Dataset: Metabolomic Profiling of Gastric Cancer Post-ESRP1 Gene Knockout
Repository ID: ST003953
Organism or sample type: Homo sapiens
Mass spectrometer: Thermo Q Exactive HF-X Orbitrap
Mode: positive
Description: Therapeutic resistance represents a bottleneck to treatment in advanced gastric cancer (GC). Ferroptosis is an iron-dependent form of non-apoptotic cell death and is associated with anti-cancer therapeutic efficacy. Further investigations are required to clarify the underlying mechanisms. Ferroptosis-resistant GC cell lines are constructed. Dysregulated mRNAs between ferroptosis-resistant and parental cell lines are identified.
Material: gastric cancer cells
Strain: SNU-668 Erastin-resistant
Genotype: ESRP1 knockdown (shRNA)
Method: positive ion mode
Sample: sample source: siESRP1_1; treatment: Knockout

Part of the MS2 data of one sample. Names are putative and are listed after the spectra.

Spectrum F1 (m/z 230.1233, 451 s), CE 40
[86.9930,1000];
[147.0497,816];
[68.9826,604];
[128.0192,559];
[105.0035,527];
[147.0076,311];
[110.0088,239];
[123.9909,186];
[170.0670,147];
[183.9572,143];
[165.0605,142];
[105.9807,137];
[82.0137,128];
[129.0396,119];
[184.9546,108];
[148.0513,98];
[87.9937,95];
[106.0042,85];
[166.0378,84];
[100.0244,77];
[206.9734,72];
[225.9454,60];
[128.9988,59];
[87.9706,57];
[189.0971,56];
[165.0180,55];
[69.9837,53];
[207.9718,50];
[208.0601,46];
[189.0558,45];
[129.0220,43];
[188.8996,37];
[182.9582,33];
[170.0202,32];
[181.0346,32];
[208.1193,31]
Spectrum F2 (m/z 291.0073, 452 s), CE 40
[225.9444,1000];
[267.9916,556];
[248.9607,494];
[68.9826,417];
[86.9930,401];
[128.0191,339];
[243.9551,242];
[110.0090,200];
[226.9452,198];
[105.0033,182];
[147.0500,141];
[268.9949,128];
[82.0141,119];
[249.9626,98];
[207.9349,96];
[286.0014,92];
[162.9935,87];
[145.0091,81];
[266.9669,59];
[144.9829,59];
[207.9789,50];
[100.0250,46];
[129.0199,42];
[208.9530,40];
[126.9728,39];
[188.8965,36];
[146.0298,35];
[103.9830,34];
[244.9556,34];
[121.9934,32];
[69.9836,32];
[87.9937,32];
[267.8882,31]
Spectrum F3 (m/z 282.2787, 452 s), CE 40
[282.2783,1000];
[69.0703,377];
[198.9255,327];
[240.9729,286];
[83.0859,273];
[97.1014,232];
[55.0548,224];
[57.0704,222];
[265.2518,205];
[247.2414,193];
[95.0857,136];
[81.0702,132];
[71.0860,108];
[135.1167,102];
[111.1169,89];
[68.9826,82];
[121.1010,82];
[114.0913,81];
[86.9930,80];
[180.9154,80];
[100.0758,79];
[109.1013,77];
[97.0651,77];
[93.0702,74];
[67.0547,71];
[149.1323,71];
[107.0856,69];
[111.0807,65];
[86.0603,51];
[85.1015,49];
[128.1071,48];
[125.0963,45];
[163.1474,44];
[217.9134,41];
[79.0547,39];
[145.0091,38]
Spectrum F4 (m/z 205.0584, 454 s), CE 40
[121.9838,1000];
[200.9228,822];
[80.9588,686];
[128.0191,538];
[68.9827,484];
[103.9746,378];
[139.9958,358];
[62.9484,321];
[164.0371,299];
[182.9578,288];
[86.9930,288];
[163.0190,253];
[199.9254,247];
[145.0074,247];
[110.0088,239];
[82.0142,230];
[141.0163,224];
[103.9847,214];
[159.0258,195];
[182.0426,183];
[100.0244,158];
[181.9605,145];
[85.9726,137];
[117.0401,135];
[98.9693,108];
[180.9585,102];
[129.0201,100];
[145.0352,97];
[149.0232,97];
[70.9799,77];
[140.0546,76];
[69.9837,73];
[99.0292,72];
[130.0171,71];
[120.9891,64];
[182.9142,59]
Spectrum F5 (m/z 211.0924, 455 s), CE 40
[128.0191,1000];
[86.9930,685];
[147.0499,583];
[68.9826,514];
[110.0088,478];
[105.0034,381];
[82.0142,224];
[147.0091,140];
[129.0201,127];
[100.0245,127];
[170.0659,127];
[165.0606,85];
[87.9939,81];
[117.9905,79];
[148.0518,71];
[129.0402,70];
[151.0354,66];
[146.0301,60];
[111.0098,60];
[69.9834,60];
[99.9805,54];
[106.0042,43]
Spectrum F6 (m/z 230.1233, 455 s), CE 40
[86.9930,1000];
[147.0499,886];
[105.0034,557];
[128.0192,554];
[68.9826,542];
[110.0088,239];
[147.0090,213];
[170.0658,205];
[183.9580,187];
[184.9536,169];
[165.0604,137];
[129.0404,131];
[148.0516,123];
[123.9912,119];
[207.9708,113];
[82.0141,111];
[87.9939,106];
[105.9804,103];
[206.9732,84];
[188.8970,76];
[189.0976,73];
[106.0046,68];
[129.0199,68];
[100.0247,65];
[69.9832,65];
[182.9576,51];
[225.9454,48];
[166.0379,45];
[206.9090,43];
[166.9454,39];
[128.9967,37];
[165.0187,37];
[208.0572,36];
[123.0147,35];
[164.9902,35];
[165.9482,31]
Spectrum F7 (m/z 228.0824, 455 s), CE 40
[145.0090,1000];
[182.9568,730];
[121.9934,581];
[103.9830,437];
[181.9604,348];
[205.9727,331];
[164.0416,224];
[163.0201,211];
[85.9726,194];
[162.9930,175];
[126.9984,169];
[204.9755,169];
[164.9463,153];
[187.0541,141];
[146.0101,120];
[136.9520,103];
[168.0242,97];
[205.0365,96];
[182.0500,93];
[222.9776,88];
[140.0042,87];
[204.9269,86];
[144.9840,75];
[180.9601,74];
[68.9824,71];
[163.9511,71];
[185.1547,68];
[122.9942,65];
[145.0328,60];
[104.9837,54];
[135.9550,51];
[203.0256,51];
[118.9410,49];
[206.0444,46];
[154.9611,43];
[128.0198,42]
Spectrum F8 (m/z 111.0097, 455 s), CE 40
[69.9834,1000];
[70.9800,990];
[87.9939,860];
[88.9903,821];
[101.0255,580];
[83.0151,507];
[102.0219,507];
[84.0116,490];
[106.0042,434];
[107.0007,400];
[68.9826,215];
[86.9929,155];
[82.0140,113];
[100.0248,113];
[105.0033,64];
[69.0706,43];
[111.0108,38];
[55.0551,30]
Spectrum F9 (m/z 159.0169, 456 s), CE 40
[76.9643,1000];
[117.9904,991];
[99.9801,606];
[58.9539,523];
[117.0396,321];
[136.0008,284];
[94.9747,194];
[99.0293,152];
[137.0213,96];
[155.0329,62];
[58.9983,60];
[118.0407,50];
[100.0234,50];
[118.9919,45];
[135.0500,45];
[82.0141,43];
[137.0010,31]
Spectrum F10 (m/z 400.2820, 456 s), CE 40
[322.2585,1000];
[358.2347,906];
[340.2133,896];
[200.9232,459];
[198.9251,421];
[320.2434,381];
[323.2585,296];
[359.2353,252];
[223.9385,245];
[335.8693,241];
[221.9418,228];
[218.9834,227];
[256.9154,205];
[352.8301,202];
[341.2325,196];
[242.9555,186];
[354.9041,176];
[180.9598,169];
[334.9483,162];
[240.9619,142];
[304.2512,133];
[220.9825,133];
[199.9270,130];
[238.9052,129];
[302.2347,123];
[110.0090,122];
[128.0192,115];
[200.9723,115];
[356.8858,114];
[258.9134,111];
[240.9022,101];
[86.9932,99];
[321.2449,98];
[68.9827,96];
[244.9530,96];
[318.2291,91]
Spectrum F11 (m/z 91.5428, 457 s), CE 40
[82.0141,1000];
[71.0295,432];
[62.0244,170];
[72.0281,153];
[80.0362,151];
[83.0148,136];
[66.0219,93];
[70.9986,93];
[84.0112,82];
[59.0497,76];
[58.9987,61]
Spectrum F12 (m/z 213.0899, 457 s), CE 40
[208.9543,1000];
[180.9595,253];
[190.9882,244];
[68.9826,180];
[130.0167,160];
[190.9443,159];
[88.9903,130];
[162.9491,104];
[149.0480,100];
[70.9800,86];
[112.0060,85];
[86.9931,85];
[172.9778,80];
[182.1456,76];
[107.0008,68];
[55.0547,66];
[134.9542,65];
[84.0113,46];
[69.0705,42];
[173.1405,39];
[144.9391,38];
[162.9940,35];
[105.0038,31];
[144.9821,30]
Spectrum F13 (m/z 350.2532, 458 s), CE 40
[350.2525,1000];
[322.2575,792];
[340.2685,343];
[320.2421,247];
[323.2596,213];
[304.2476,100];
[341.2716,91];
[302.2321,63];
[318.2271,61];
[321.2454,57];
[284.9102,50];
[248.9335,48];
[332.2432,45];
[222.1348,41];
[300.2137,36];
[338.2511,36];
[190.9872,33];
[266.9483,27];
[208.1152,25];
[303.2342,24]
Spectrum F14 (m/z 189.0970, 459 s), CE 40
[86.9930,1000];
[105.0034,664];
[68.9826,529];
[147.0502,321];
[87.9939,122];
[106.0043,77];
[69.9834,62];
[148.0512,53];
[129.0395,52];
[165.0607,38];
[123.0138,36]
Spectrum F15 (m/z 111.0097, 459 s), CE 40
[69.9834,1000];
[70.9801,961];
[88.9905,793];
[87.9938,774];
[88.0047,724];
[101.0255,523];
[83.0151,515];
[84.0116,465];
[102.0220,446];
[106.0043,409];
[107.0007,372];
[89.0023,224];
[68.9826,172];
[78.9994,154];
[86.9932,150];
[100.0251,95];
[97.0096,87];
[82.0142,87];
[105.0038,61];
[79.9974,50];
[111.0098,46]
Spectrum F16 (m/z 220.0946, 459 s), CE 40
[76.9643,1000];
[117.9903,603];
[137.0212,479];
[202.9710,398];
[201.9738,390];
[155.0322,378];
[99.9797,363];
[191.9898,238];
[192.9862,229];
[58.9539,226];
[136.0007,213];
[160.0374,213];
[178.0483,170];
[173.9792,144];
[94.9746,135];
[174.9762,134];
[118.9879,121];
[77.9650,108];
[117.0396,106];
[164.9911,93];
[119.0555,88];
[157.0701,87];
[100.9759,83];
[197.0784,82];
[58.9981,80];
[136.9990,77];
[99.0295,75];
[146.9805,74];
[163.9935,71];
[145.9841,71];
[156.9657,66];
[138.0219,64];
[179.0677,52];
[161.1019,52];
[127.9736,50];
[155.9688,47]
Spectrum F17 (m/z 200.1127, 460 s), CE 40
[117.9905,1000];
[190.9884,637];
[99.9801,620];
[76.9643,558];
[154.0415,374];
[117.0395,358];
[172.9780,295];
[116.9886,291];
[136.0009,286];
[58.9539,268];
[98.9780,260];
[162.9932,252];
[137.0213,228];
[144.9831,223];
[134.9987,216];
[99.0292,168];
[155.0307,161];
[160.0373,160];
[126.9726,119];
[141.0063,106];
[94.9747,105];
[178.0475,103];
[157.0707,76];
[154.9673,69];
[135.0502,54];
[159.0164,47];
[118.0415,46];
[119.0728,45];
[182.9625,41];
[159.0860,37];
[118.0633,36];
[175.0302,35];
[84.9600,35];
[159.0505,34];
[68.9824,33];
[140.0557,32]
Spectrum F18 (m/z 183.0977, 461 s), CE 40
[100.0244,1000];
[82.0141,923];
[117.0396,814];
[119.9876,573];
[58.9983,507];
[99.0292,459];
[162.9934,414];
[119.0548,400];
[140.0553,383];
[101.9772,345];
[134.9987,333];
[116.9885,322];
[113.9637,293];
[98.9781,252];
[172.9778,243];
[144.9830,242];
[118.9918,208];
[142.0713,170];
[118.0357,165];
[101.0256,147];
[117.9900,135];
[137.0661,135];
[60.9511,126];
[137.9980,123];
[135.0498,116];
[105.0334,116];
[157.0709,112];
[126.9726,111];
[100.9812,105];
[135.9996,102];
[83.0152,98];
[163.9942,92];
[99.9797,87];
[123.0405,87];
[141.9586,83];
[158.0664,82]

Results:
F1 (230.1233): No confident match or formula.
F2 (291.0073): No annotation.
F3 (282.2787): Ion formula C18H36NO+; adduct and structure open. Possibly formed in the source.
Peaks: 55.0548 C4H7+; 57.0704 C4H9+; 67.0547 C5H7+; 69.0703 C5H9+; 71.0860 C5H11+; 79.0547 C6H7+; 81.0702 C6H9+; 83.0859 C6H11+; 85.1015 C6H13+; 86.0603 C4H8NO+; 93.0702 C7H9+; 95.0857 C7H11+; 97.0651 C6H9O+; 97.1014 C7H13+; 100.0758 C5H10NO+; 107.0856 C8H11+; 109.1013 C8H13+; 111.0807 C7H11O+; 111.1169 C8H15+; 114.0913 C6H12NO+; 121.1010 C9H13+; 125.0963 C8H13O+; 128.1071 C7H14NO+; 135.1167 C10H15+; 149.1323 C11H17+; 247.2414 C18H31+ (H2O + NH3 lost); 265.2518 C18H33O+ (NH3 lost); 282.2783 precursor
F4 (205.0584): Not annotated.
F5 (211.0924): Unknown.
F6 (230.1233): Unassigned.
F7 (228.0824): Not annotated.
F8 (111.0097): Not annotated.
F9 (159.0169): Unknown.
F10 (400.2820): No confident match or formula.
F11 (91.5428): Unknown.
F12 (213.0899): No annotation.
F13 (350.2532): Unknown.
F14 (189.0970): No confident match or formula.
F15 (111.0097): No confident match or formula.
F16 (220.0946): Unassigned.
F17 (200.1127): Unknown.
F18 (183.0977): No annotation.
